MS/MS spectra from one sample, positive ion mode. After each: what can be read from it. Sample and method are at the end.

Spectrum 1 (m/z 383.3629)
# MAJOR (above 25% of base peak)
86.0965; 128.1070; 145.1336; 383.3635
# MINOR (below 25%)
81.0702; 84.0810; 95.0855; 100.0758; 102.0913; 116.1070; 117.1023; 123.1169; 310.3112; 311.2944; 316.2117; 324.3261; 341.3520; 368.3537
Likely formula C23H46N2O2 ([M+H]+, ion C23H47N2O2+). Elutes at 363 s.
Ranked candidates for C23H46N2O2 [M+H]+: 0.19 CCCCCCCCCCCCCCCC(=O)NCCCCCNC(C)=O (in silico) | 0.81 other
Peaks: 81.0702 C6H9+ | 86.0965 C5H12N+ | 100.0758 C5H10NO+ | 116.1070 C6H14NO+ | 117.1023 C5H13N2O+ | 123.1169 C9H15+ | 128.1070 C7H14NO+ | 145.1336 C7H17N2O+ | 310.3112 C20H40NO+ loss of C3H7NO | 311.2944 C20H39O2+ loss of C3H8N2 | 324.3261 C21H42NO+ loss of C2H5NO | 341.3520 C21H45N2O+ loss of C2H2O | 383.3635 C23H47N2O2+ precursor

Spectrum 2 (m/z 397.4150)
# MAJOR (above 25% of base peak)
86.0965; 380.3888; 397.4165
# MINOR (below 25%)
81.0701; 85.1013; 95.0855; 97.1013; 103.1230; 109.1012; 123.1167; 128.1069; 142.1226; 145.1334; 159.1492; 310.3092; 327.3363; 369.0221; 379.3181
Level 3: related to the [M+H]+ ion of a known compound, CCCCCCCCCCCCCCCCCC(=O)NCCCCCN, with +C2H4 (+28.0313 Da). 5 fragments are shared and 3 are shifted. Likely C25H52N2O, observed as [M+H]+. The formula is firmer than the structure. Elutes at 377 s.
Peaks: 85.1013 C6H13+ | 86.0965 C5H12N+ | 95.0855 C7H11+ | 97.1013 C7H13+ | 103.1230 C5H15N2+ | 109.1012 C8H13+ | 123.1167 C9H15+ | 380.3888 C25H50NO+ loss of NH3 | 397.4165 C25H53N2O+ precursor

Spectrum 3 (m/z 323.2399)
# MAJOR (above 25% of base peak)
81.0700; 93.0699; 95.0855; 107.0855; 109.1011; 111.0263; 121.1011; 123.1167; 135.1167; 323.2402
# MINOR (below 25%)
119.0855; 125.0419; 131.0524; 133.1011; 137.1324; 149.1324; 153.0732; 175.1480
Best formula C20H34OS as [M+H]+; not identified further. Elutes at 353 s.
Peaks: 81.0700 C6H9+ | 93.0699 C7H9+ | 95.0855 C7H11+ | 107.0855 C8H11+ | 109.1011 C8H13+ | 111.0263 C6H7S+ | 119.0855 C9H11+ | 121.1011 C9H13+ | 123.1167 C9H15+ | 125.0419 C7H9S+ | 131.0524 C6H11OS+ | 133.1011 C10H13+ | 135.1167 C10H15+ | 137.1324 C10H17+ | 149.1324 C11H17+ | 153.0732 C9H13S+ | 175.1480 C13H19+ | 323.2402 C20H35OS+ precursor

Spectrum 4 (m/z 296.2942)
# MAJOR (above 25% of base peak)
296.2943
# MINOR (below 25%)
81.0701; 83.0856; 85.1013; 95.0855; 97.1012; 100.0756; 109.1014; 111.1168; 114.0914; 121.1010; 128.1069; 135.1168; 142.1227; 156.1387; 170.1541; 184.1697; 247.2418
Likely formula C19H37NO ([M+H]+, ion C19H38NO+). Elutes at 393 s.
Peaks: 81.0701 C6H9+ | 83.0856 C6H11+ | 85.1013 C6H13+ | 95.0855 C7H11+ | 97.1012 C7H13+ | 100.0756 C5H10NO+ | 109.1014 C8H13+ | 111.1168 C8H15+ | 114.0914 C6H12NO+ | 121.1010 C9H13+ | 128.1069 C7H14NO+ | 135.1168 C10H15+ | 142.1227 C8H16NO+ | 156.1387 C9H18NO+ | 170.1541 C10H20NO+ | 184.1697 C11H22NO+ | 247.2418 C18H31+ loss of CH7NO | 296.2943 C19H38NO+ precursor

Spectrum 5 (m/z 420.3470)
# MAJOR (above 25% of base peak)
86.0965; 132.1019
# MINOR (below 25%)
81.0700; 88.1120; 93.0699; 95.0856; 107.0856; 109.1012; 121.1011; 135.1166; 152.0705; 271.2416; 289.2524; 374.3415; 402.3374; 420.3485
Likely formula C26H45NO3 ([M+H]+, ion C26H46NO3+). Class: Carboxylic acids and derivatives. Elutes at 400 s.
Peaks: 81.0700 C6H9+ | 86.0965 C5H12N+ | 121.1011 C9H13+ | 132.1019 C6H14NO2+ | 152.0705 C8H10NO2+ | 289.2524 C20H33O+ | 374.3415 C25H44NO+ loss of CH2O2 | 402.3374 C26H44NO2+ loss of H2O | 420.3485 C26H46NO3+ precursor

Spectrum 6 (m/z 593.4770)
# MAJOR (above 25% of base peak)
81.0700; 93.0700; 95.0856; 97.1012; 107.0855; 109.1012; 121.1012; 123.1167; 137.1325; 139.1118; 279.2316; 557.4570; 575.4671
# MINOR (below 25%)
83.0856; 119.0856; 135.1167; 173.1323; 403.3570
Ion formula probably C36H65O6+. Elutes at 423 s.
Peaks: 81.0700 C6H9+ | 83.0856 C6H11+ | 93.0700 C7H9+ | 95.0856 C7H11+ | 97.1012 C7H13+ | 107.0855 C8H11+ | 109.1012 C8H13+ | 119.0856 C9H11+ | 121.1012 C9H13+ | 123.1167 C9H15+ | 135.1167 C10H15+ | 137.1325 C10H17+ | 139.1118 C9H15O+ | 173.1323 C13H17+ | 279.2316 C18H31O2+ | 403.3570 C27H47O2+ | 557.4570 C36H61O4+ loss of 2 H2O | 575.4671 C36H63O5+ loss of H2O

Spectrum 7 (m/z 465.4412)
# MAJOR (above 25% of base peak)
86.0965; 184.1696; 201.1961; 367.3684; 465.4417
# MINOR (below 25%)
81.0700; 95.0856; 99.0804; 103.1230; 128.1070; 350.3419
Likely formula C29H56N2O2 ([M+H]+, ion C29H57N2O2+). Elutes at 413 s.
Peaks: 86.0965 C5H12N+ | 103.1230 C5H15N2+ | 184.1696 C11H22NO+ | 201.1961 C11H25N2O+ | 350.3419 C23H44NO+ | 367.3684 C23H47N2O+ loss of C6H10O | 465.4417 C29H57N2O2+ precursor

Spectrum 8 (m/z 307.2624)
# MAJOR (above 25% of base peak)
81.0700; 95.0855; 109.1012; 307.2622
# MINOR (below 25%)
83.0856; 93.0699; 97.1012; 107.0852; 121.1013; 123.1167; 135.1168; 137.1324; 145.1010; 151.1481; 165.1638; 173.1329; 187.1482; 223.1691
C20H34O2, seen as [M+H]+: FA 20:3. Class: fatty acid. Elutes at 397 s.
Peaks: 81.0700 C6H9+ | 83.0856 C6H11+ | 93.0699 C7H9+ | 95.0855 C7H11+ | 97.1012 C7H13+ | 107.0852 C8H11+ | 109.1012 C8H13+ | 121.1013 C9H13+ | 123.1167 C9H15+ | 135.1168 C10H15+ | 137.1324 C10H17+ | 145.1010 C11H13+ | 151.1481 C11H19+ | 165.1638 C12H21+ | 223.1691 C14H23O2+ loss of C6H12 | 307.2622 C20H35O2+ precursor

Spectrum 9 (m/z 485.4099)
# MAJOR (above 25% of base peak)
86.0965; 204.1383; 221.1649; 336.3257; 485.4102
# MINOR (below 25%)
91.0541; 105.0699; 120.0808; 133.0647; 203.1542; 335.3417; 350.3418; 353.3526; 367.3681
Ion formula probably C31H53N2O2+. Elutes at 402 s.
Peaks: 86.0965 C5H12N+ | 105.0699 C8H9+ | 133.0647 C9H9O+ | 204.1383 C13H18NO+ | 221.1649 C13H21N2O+ | 336.3257 C22H42NO+ | 353.3526 C22H45N2O+ | 367.3681 C23H47N2O+ | 485.4102 C31H53N2O2+ precursor

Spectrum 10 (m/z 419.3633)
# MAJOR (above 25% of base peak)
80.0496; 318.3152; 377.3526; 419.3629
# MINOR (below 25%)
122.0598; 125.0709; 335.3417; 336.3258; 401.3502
The ion is C26H47N2O2+. Elutes at 418 s.
Peaks: 80.0496 C5H6N+ | 318.3152 C22H40N+ | 335.3417 C22H43N2+ loss of C4H4O2 | 336.3258 C22H42NO+ loss of C4H5NO | 377.3526 C24H45N2O+ loss of C2H2O | 419.3629 C26H47N2O2+ precursor

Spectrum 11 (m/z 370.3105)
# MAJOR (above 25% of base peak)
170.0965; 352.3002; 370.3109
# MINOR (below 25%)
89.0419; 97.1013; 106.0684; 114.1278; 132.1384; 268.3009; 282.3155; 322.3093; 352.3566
Ion formula probably C25H40NO+. Elutes at 415 s.
Peaks: 114.1278 C7H16N+ | 132.1384 C7H18NO+ | 170.0965 C12H12N+ | 352.3002 C25H38N+ loss of H2O | 370.3109 C25H40NO+ precursor

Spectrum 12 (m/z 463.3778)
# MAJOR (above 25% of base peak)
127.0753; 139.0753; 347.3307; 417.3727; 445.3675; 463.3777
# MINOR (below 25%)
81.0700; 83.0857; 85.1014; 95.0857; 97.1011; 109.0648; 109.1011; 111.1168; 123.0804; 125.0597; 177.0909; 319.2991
The ion is C29H51O4+. Elutes at 446 s.
Peaks: 81.0700 C6H9+ | 83.0857 C6H11+ | 85.1014 C6H13+ | 95.0857 C7H11+ | 97.1011 C7H13+ | 109.0648 C7H9O+ | 109.1011 C8H13+ | 111.1168 C8H15+ | 123.0804 C8H11O+ | 125.0597 C7H9O2+ | 127.0753 C7H11O2+ | 139.0753 C8H11O2+ | 177.0909 C11H13O2+ | 319.2991 C22H39O+ | 347.3307 C24H43O+ | 417.3727 C28H49O2+ loss of CH2O2 | 445.3675 C29H49O3+ loss of H2O | 463.3777 C29H51O4+ precursor

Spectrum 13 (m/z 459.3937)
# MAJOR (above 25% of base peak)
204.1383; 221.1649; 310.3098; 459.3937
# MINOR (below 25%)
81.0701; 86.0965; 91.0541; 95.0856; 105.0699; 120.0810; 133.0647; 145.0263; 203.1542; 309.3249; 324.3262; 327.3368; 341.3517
Likely formula C29H50N2O2 ([M+H]+, ion C29H51N2O2+). Class: Benzene and substituted derivatives. Elutes at 396 s.
Ranked candidates for C29H50N2O2 [M+H]+: 0.19 CCCCCCCCCCCCCCCC(=O)NCCCCNC(=O)CCc1ccccc1 (in silico) | 0.81 other
Peaks: 86.0965 C5H12N+ | 105.0699 C8H9+ | 133.0647 C9H9O+ | 203.1542 C13H19N2+ | 204.1383 C13H18NO+ | 221.1649 C13H21N2O+ | 310.3098 C20H40NO+ | 327.3368 C20H43N2O+ | 459.3937 C29H51N2O2+ precursor

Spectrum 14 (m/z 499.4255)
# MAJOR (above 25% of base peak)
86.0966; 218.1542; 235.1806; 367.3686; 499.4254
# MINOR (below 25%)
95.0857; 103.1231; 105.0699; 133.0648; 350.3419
Likely formula C32H54N2O2 ([M+H]+, ion C32H55N2O2+). Elutes at 409 s.
Ranked candidates for C32H54N2O2 [M+H]+: 0.19 CCCCCCCCC=CCCCCCCCC(=O)NCCCCCNC(=O)CCc1ccccc1 (in silico) | 0.81 other
Peaks: 86.0966 C5H12N+ | 103.1231 C5H15N2+ | 105.0699 C8H9+ | 133.0648 C9H9O+ | 218.1542 C14H20NO+ | 235.1806 C14H23N2O+ | 350.3419 C23H44NO+ | 367.3686 C23H47N2O+ | 499.4254 C32H55N2O2+ precursor

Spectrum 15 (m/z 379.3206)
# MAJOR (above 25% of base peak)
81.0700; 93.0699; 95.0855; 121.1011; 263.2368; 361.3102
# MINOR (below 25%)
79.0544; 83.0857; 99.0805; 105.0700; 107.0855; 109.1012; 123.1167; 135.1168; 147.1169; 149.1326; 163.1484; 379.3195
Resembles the [M+H]+ spectrum of FA 18:3;O (m/z 295.2268); the precursor differs by +C6H12. (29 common, 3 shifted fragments) Likely C24H42O3, observed as [M+H]+. Probably C6H12 more (longer chain); the site is not known. The link is tentative. Elutes at 404 s.
Peaks: 79.0544 C6H7+ | 81.0700 C6H9+ | 83.0857 C6H11+ | 93.0699 C7H9+ | 95.0855 C7H11+ | 99.0805 C6H11O+ | 105.0700 C8H9+ | 107.0855 C8H11+ | 109.1012 C8H13+ | 121.1011 C9H13+ | 123.1167 C9H15+ | 135.1168 C10H15+ | 147.1169 C11H15+ | 149.1326 C11H17+ | 163.1484 C12H19+ | 263.2368 C18H31O+ | 361.3102 C24H41O2+ loss of H2O | 379.3195 C24H43O3+ precursor

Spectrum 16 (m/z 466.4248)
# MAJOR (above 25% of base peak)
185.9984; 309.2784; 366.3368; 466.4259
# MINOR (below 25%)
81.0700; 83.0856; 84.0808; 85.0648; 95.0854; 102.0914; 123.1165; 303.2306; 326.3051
Likely formula C29H55NO3 ([M+H]+, ion C29H56NO3+). Class: Fatty Acyls. Elutes at 352 s.
Ranked candidates for C29H55NO3 [M+H]+: 0.17 CCCCCCCCC=CCCCCCCCC(=O)OCCN1C(C)(C)CC(O)CC1(C)C (in silico) | 0.83 other
Peaks: 81.0700 C6H9+ | 84.0808 C5H10N+ | 85.0648 C5H9O+ | 102.0914 C5H12NO+ | 123.1165 C9H15+ | 309.2784 C20H37O2+ | 326.3051 C20H40NO2+ | 366.3368 C23H44NO2+ | 466.4259 C29H56NO3+ precursor

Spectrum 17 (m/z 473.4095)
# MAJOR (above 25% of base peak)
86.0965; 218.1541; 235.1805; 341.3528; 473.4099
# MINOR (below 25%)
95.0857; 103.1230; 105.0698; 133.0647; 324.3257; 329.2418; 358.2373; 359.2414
Likely formula C30H52N2O2 ([M+H]+, ion C30H53N2O2+). Class: Benzene and substituted derivatives. Elutes at 403 s.
Ranked candidates for C30H52N2O2 [M+H]+: 0.23 CCCCCCCCCCCCCCCC(=O)NCCCCCNC(=O)CCc1ccccc1 (in silico) | 0.77 other
Peaks: 86.0965 C5H12N+ | 103.1230 C5H15N2+ | 105.0698 C8H9+ | 133.0647 C9H9O+ | 218.1541 C14H20NO+ | 235.1805 C14H23N2O+ | 324.3257 C21H42NO+ | 341.3528 C21H45N2O+ | 473.4099 C30H53N2O2+ precursor

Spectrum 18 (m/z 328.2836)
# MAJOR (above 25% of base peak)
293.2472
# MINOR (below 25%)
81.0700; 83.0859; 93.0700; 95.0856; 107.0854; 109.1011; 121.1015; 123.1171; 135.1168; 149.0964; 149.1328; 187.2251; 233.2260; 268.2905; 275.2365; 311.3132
Likely formula C19H34O3 ([M+NH4]+, ion C19H38NO3+). Elutes at 351 s.
Peaks: 93.0700 C7H9+ | 95.0856 C7H11+ | 107.0854 C8H11+ | 233.2260 C17H29+ loss of C2H9NO3 | 275.2365 C19H31O+ loss of 2 H2O + NH3 | 293.2472 C19H33O2+ loss of H2O + NH3

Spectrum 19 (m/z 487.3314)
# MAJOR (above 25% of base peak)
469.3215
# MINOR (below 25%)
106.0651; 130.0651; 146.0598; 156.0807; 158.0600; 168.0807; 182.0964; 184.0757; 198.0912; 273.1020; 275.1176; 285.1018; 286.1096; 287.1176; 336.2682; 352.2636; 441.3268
Level 4: C32H42N2O2 | [M+H]+. Elutes at 412 s.
Peaks: 130.0651 C9H8N+ | 158.0600 C10H8NO+ | 168.0807 C12H10N+ | 182.0964 C13H12N+ | 184.0757 C12H10NO+ | 273.1020 C18H13N2O+ | 287.1176 C19H15N2O+ | 336.2682 C24H34N+ | 352.2636 C24H34NO+ | 469.3215 C32H41N2O+ loss of H2O

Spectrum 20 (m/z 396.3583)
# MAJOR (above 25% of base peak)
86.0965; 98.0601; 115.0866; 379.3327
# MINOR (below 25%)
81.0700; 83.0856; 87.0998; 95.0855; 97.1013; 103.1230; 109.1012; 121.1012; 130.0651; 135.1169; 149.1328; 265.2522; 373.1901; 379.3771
Likely formula C23H45N3O2 ([M+H]+, ion C23H46N3O2+). Elutes at 346 s.
Ranked candidates for C23H45N3O2 [M+H]+: 0.21 N-[2-(3-aminopropanoylamino)ethyl]octadec-9-enamide, CCCCCCCCC=CCCCCCCCC(=O)NCCNC(=O)CCN | 0.79 other
Peaks: 81.0700 C6H9+ | 83.0856 C6H11+ | 86.0965 C5H12N+ | 95.0855 C7H11+ | 97.1013 C7H13+ | 98.0601 C5H8NO+ | 103.1230 C5H15N2+ | 109.1012 C8H13+ | 115.0866 C5H11N2O+ | 121.1012 C9H13+ | 135.1169 C10H15+ | 379.3327 C23H43N2O2+ loss of NH3

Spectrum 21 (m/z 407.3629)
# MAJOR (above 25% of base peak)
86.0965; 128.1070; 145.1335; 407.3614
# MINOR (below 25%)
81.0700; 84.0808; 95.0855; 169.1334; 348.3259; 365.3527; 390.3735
Likely formula C25H46N2O2 ([M+H]+, ion C25H47N2O2+). Class: Carboximidic acids and derivatives. Elutes at 352 s.
Peaks: 86.0965 C5H12N+ | 128.1070 C7H14NO+ | 145.1335 C7H17N2O+ | 348.3259 C23H42NO+ loss of C2H5NO | 365.3527 C23H45N2O+ loss of C2H2O | 407.3614 C25H47N2O2+ precursor

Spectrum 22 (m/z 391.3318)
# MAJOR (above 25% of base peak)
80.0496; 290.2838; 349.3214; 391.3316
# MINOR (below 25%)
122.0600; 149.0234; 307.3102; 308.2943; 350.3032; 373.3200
Ion formula probably C24H43N2O2+. Elutes at 390 s.
Peaks: 80.0496 C5H6N+ | 290.2838 C20H36N+ | 307.3102 C20H39N2+ loss of C4H4O2 | 308.2943 C20H38NO+ loss of C4H5NO | 349.3214 C22H41N2O+ loss of C2H2O | 373.3200 C24H41N2O+ loss of H2O | 391.3316 C24H43N2O2+ precursor

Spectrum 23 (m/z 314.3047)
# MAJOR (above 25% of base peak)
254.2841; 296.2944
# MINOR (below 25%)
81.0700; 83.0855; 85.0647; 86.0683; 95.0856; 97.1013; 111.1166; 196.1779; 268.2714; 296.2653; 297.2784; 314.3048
Likely formula C19H39NO2 ([M+H]+, ion C19H40NO2+). Class: Carboxylic acids and derivatives. Elutes at 369 s.
Ranked candidates for C19H39NO2 [M+H]+: 0.10 CCCCCCCCCCCCCCC(O)C(C)NC(C)=O (in silico) | 0.90 other
Peaks: 83.0855 C6H11+ | 85.0647 C5H9O+ | 95.0856 C7H11+ | 97.1013 C7H13+ | 254.2841 C17H36N+ loss of C2H4O2 | 296.2944 C19H38NO+ loss of H2O | 297.2784 C19H37O2+ loss of NH3 | 314.3048 C19H40NO2+ precursor

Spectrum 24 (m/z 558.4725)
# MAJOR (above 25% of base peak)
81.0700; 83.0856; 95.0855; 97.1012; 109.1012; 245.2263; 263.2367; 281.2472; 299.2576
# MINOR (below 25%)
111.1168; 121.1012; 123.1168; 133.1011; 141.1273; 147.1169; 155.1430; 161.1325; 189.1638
Likely formula C32H60O6 ([M+NH4]+, ion C32H64NO6+). Elutes at 411 s.
Peaks: 81.0700 C6H9+ | 83.0856 C6H11+ | 95.0855 C7H11+ | 97.1012 C7H13+ | 109.1012 C8H13+ | 111.1168 C8H15+ | 121.1012 C9H13+ | 123.1168 C9H15+ | 133.1011 C10H13+ | 141.1273 C9H17O+ | 147.1169 C11H15+ | 155.1430 C10H19O+ | 161.1325 C12H17+ | 189.1638 C14H21+ | 245.2263 C18H29+ | 263.2367 C18H31O+ | 281.2472 C18H33O2+ | 299.2576 C18H35O3+

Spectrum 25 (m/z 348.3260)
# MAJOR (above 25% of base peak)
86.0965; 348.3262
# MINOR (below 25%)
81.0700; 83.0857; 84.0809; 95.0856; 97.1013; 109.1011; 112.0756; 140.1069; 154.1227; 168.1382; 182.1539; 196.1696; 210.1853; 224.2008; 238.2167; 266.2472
The ion is C23H42NO+. Class: Piperidines. Elutes at 422 s.
Peaks: 81.0700 C6H9+ | 83.0857 C6H11+ | 84.0809 C5H10N+ | 86.0965 C5H12N+ | 95.0856 C7H11+ | 109.1011 C8H13+ | 112.0756 C6H10NO+ | 140.1069 C8H14NO+ | 154.1227 C9H16NO+ | 168.1382 C10H18NO+ | 182.1539 C11H20NO+ | 196.1696 C12H22NO+ | 210.1853 C13H24NO+ | 348.3262 C23H42NO+ precursor

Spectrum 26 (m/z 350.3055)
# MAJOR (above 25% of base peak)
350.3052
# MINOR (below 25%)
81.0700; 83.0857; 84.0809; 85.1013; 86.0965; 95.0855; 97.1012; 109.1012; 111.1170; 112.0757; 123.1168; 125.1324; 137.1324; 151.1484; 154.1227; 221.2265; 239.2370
The ion is C22H40NO2+. Elutes at 444 s.
Peaks: 81.0700 C6H9+ | 83.0857 C6H11+ | 84.0809 C5H10N+ | 85.1013 C6H13+ | 86.0965 C5H12N+ | 95.0855 C7H11+ | 97.1012 C7H13+ | 109.1012 C8H13+ | 111.1170 C8H15+ | 112.0757 C6H10NO+ | 123.1168 C9H15+ | 125.1324 C9H17+ | 137.1324 C10H17+ | 151.1484 C11H19+ | 154.1227 C9H16NO+ | 221.2265 C16H29+ | 239.2370 C16H31O+ | 350.3052 C22H40NO2+ precursor

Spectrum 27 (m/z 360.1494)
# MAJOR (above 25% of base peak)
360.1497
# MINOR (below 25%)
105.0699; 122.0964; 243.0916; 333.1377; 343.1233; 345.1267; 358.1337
Ion formula probably C25H18N3+. Elutes at 424 s.
Ranked candidates for C25H17N3 [M+H]+: 0.17 Turbomycin A, C1=Nc2ccccc2C1=C(c1c[nH]c2ccccc12)c1c[nH]c2ccccc12 | 0.83 other
Peaks: 105.0699 C8H9+ | 243.0916 C17H11N2+ | 333.1377 C24H17N2+ loss of HCN | 343.1233 C25H15N2+ loss of NH3 | 360.1497 C25H18N3+ precursor

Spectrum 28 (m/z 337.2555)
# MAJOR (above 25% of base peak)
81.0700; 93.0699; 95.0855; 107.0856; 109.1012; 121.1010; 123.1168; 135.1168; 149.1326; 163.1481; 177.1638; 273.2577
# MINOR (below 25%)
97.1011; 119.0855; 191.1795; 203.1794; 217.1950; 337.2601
Ion C21H37OS+; neutral C21H36OS, RDBE 4; structure open. Elutes at 375 s.
Peaks: 81.0700 C6H9+ | 93.0699 C7H9+ | 95.0855 C7H11+ | 97.1011 C7H13+ | 107.0856 C8H11+ | 109.1012 C8H13+ | 119.0855 C9H11+ | 121.1010 C9H13+ | 123.1168 C9H15+ | 135.1168 C10H15+ | 149.1326 C11H17+ | 163.1481 C12H19+ | 177.1638 C13H21+ | 191.1795 C14H23+ | 203.1794 C15H23+ | 217.1950 C16H25+ | 273.2577 C20H33+ loss of CH4OS

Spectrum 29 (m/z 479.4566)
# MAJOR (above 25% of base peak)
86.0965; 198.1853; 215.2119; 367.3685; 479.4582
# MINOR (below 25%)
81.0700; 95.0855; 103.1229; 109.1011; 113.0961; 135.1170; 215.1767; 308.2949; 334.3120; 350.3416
Likely formula C30H58N2O2 ([M+H]+, ion C30H59N2O2+). Elutes at 424 s.
Peaks: 86.0965 C5H12N+ | 95.0855 C7H11+ | 103.1229 C5H15N2+ | 113.0961 C7H13O+ | 198.1853 C12H24NO+ | 215.2119 C12H27N2O+ | 350.3416 C23H44NO+ | 367.3685 C23H47N2O+ | 479.4582 C30H59N2O2+ precursor

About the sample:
Species: Homo sapiens
Mass spectrometer: Q Exactive
Preparation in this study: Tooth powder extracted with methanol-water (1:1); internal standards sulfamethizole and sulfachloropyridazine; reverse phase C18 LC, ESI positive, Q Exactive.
Material: tooth powder
Method: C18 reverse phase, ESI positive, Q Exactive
Extract: methanol-water (1:1)
Clinical group: no disease reported
Dataset: phase2 1000 teeth
MassIVE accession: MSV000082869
